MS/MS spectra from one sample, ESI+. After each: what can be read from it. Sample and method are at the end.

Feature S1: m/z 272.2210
81.0705 [93]
83.0846 [149] "C6H11+ (loss of C9H19NO3)"
90.0537 [999] "C3H8NO2+ (loss of C12H22O)"
95.0816 [99]
96.0871 [172]
109.0994 [192] "C8H13+ (loss of C7H17NO3)"
113.0968 [89]
151.1478 [695] "C11H19+ (loss of C4H11NO3)"
152.1517 [152]
231.1344 [139]
Call: Likely formula C15H29NO3 ([M+H]+, ion C15H30NO3+). RT = 342 s

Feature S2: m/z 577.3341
126.0558 [103]
141.1015 [137] "C7H13N2O+"
169.0959 [500] "C8H13N2O2+"
195.1100 [106]
213.1215 [999] "C10H17N2O3+"
266.1519 [273] "C18H20NO+"
337.2235 [315]
365.2159 [374] "C18H29N4O4+"
366.2214 [94]
577.3337 [894] "C28H45N6O7+ precursor"
Call: Likely formula C28H44N6O7 ([M+H]+, ion C28H45N6O7+). Class: Polypeptides. RT = 142 s.
Structure candidates for C28H44N6O7 [M+H]+, most likely first: CC(N)C(=O)N1CCCC1C(=O)N1CCCC1C(=O)NC(C(=O)N1CCCC1C(=O)N1CCCC1C(=O)O)C(C)C (in silico), p=0.19 | something else, p=0.81

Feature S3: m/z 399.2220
89.0588 [431] "C4H9O2+"
133.0856 [999] "C6H13O3+"
134.0914 [95]
177.1093 [409]
205.1062 [153] "C9H17O5+ (loss of C8H18O5)"
283.1755 [154]
327.1969 [143] "C14H31O8+ (loss of C3H4O2)"
371.2260 [389] "C16H35O9+ (loss of CO)"
372.2306 [98]
399.2171 [178] "C17H35O10+ precursor"
Call: Likely formula C17H34O10 ([M+H]+, ion C17H35O10+). RT = 165 s.
Structure candidates for C17H34O10 [M+H]+, most likely first: O=C(O)CCOCCOCCOCCOCCOCCOCCOCCO, p=0.34 | O=COCCOCCOCCOCCOCCOCCOCCOCCO (in silico), p=0.12 | something else, p=0.54

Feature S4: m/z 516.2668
169.0977 [110]
201.1215 [83] "C9H17N2O3+"
270.1437 [62] "C12H20N3O4+"
288.1553 [999]
289.1588 [125]
326.1706 [40]
397.2058 [57] "C18H29N4O6+ (loss of C4H9NO3)"
398.2116 [38]
498.2548 [48] "C22H36N5O8+ (loss of H2O)"
516.2648 [172] "C22H38N5O9+ precursor"
Call: Likely formula C22H37N5O9 ([M+H]+, ion C22H38N5O9+). Class: Polypeptides. RT = 133 s.
Structure candidates for C22H37N5O9 [M+H]+, most likely first: CC(C)CC(NC(=O)C(N)CC(=O)O)C(=O)N1CCCC1C(=O)NC(C)C(=O)NC(C(=O)O)C(C)O (in silico), p=0.12 | CCC(C)C(NC(=O)C(N)CC(=O)O)C(=O)N1CCCC1C(=O)NC(C)C(=O)NC(C(=O)O)C(C)O (in silico), p=0.08 | something else, p=0.80

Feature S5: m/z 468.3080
104.1054 [362] "C5H14NO+"
124.9977 [194]
152.1277 [78]
157.1241 [85]
184.0725 [929] "C5H15NO4P+"
347.1765 [58]
348.1814 [64]
450.2995 [78]
466.3353 [64]
468.3080 [999] "C22H47NO7P+ precursor"
Call: LPC 14:0, C22H46NO7P, [M+H]+; lysophosphatidylcholine by its class-specific fragments. RT = 317 s

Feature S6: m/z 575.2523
75.0435 [670] "C3H7O2+"
126.0545 [468]
204.0895 [275]
213.1220 [657]
245.1104 [600] "C10H17N2O5+"
342.1649 [332] "C24H21FN+"
365.2169 [476]
481.2643 [269]
502.2215 [999]
502.7181 [206]
Call: Level 4: C33H35FN2O6 | [M+H]+. RT = 153 s

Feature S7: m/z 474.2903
87.0432 [999] "C4H7O2+"
89.0590 [245]
133.0852 [332]
177.1139 [113]
219.1218 [156] "C10H19O5+"
307.1762 [51]
457.2645 [882] "C24H38N2NaO5+ (loss of NH3)"
458.2697 [288]
459.2693 [96]
474.2918 [778] "C24H41N3NaO5+ precursor"
Call: Level 4: C24H41N3O5 | [M+Na]+. RT = 180 s

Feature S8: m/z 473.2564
133.0843 [33]
135.1171 [42]
149.1321 [49] "C11H17+"
173.1315 [33]
175.1459 [56] "C13H19+"
275.1975 [30]
357.2778 [999] "C21H41O2S+ (loss of C3O5)"
358.2790 [277]
375.2900 [134]
376.2835 [33]
Call: Ursodeoxycholic acid 3-sulfate, CC(CCC(=O)O)C1CCC2C3C(O)CC4CC(OS(=O)(=O)O)CCC4(C)C3CCC12C or a close isomer (C24H40O7S, [M+H]+). Class: Steroids and steroid derivatives. RT = 266 s.
Structure candidates for C24H40O7S [M+H]+, most likely first: Ursodeoxycholic acid 3-sulfate, CC(CCC(=O)O)C1CCC2C3C(O)CC4CC(OS(=O)(=O)O)CCC4(C)C3CCC12C, p=0.18 | Chenodeoxycholic acid sulfate, CC(CCC(=O)O)C1CCC2C3C(OS(=O)(=O)O)CC4CC(O)CCC4(C)C3CCC12C, p=0.08 | deoxycholic acid 12-sulfate, CC(CCC(=O)O)C1CCC2C3CCC4CC(O)CCC4(C)C3CC(OS(=O)(=O)O)C12C, p=0.04 | something else, p=0.70

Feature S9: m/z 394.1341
150.0537 [151] "C8H8NO2+"
151.0373 [300] "C8H7O3+"
178.0484 [213] "C9H8NO3+"
179.0329 [727] "C9H7O4+"
196.0601 [259] "C9H10NO4+ (loss of C6H14O7)"
238.0709 [217]
316.1008 [177] "C13H18NO8+ (loss of C2H6O3)"
358.1113 [999] "C15H20NO9+ (loss of 2 H2O)"
359.1190 [195] "C15H21NO9+•"
376.1219 [941] "C15H22NO10+ (loss of H2O)"
Call: Ion formula C15H24NO11+; adduct and structure open. RT = 31 s

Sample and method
Organism: Homo sapiens
Instrument: maXis impact HD
Sample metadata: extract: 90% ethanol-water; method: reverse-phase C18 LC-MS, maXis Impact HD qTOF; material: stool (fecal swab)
Title: American Gut Phase 1 - Metabolomics
Tags: human, stool, fecal, metabolome
